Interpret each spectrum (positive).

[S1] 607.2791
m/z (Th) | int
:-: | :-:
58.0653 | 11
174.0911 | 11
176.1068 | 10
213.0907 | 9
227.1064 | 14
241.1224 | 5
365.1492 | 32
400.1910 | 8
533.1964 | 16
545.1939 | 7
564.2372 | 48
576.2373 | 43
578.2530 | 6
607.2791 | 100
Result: Formula C37H38N2O6, ion [M+H]+. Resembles Cepharanthine (COc1ccc2cc1Oc1ccc(cc1)CC1c3c(cc4c(c3Oc3cc5c(cc3OC)CCN(C)C5C2)OCO4)CCN1C) but not peak for peak; possibly an isomer. Retention time: 508 s.
Fragment ions: 607.2791: C37H39N2O6+ (precursor); 576.2373: C36H34NO6+ (CH5N lost); 564.2372: C35H34NO6+ (C2H5N lost); 533.1964: C34H29O6+ (C3H10N2 lost); 365.1492: C21H21N2O4+; 241.1224: C16H17O2+; 227.1064: C15H15O2+; 213.0907: C14H13O2+; 176.1068: C11H14NO+; 174.0911: C11H12NO+; 58.0653: C3H8N+

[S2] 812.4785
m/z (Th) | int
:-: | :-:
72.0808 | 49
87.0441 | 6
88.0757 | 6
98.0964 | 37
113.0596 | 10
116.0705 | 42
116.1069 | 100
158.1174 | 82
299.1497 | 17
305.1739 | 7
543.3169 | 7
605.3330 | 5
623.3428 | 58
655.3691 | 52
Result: Formula C43H65N5O10, ion [M+H]+. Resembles Telithromycin (CCC1OC(=O)C(C)C(=O)C(C)C(OC2OC(C)CC(N(C)C)C2O)C(C)(OC)CC(C)C(=O)C(C)C2N(CCCCn3cnc(-c4cccnc4)c3)C(=O)OC12C) but not peak for peak; possibly an isomer. Retention time: 508 s.
Fragment ions: 655.3691: C35H51N4O8+ (C8H15NO2 lost); 623.3428: C34H47N4O7+ (C9H19NO3 lost); 158.1174: C8H16NO2+; 116.1069: C6H14NO+; 116.0705: C5H10NO2+; 113.0596: C6H9O2+; 98.0964: C6H12N+; 72.0808: C4H10N+

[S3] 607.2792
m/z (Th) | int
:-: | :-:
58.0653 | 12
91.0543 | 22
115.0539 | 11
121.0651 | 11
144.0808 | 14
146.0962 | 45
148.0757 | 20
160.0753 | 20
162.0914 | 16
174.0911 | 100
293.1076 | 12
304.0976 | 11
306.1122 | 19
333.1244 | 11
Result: Ion formula C37H39N2O6+; adduct and structure open. Retention time: 507 s.
Fragment ions: 306.1122: C19H16NO3+; 304.0976: C19H14NO3+; 293.1076: C21H13N2+; 174.0911: C11H12NO+; 162.0914: C10H12NO+; 160.0753: C10H10NO+; 148.0757: C9H10NO+; 146.0962: C10H12N+; 144.0808: C10H10N+; 121.0651: C8H9O+; 115.0539: C9H7+; 91.0543: C7H7+; 58.0653: C3H8N+

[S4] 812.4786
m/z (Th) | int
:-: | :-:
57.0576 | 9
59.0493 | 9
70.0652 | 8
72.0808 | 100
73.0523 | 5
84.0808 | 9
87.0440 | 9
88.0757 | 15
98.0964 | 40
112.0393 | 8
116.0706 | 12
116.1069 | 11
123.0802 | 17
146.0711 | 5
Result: Telithromycin, C43H65N5O10, [M+H]+, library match (level 2). SMILES CCC1OC(=O)C(C)C(=O)C(C)C(OC2OC(C)CC(N(C)C)C2O)C(C)(OC)CC(C)C(=O)C(C)C2N(CCCCn3cnc(-c4cccnc4)c3)C(=O)OC12C. Retention time: 507 s.
Fragment ions: 146.0711: C8H8N3+ from *n1cnc(-c2cccnc2)c1; 123.0802: C8H11O+; 116.1069: C6H14NO+; 116.0706: C5H10NO2+; 112.0393: C5H6NO2+; 98.0964: C6H12N+; 88.0757: C4H10NO+; 87.0440: C4H7O2+; 84.0808: C5H10N+; 72.0808: C4H10N+; 70.0652: C4H8N+; 59.0493: C3H7O+

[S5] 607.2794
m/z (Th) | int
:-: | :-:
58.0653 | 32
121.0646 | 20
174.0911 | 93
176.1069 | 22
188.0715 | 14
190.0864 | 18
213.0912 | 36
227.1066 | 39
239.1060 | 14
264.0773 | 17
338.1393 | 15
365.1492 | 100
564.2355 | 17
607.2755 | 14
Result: Formula C37H38N2O6, ion [M+H]+. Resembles Cepharanthine (COc1ccc2cc1Oc1ccc(cc1)CC1c3c(cc4c(c3Oc3cc5c(cc3OC)CCN(C)C5C2)OCO4)CCN1C) but not peak for peak; possibly an isomer. Retention time: 508 s.
Fragment ions: 607.2755: C37H39N2O6+ (precursor); 365.1492: C21H21N2O4+; 338.1393: C20H20NO4+; 264.0773: C17H12O3+•; 239.1060: C16H15O2+; 227.1066: C15H15O2+; 213.0912: C14H13O2+; 190.0864: C11H12NO2+; 176.1069: C11H14NO+; 174.0911: C11H12NO+; 121.0646: C8H9O+; 58.0653: C3H8N+

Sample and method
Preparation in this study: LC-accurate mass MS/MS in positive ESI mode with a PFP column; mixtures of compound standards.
Sample: run type: standard; material: mixture of reference compounds (metabolites and exposome chemicals); method: positive ESI, PFP column
Study: 2022 CASMI Contest - Raw Data
Tags: CASMI Metabolomics
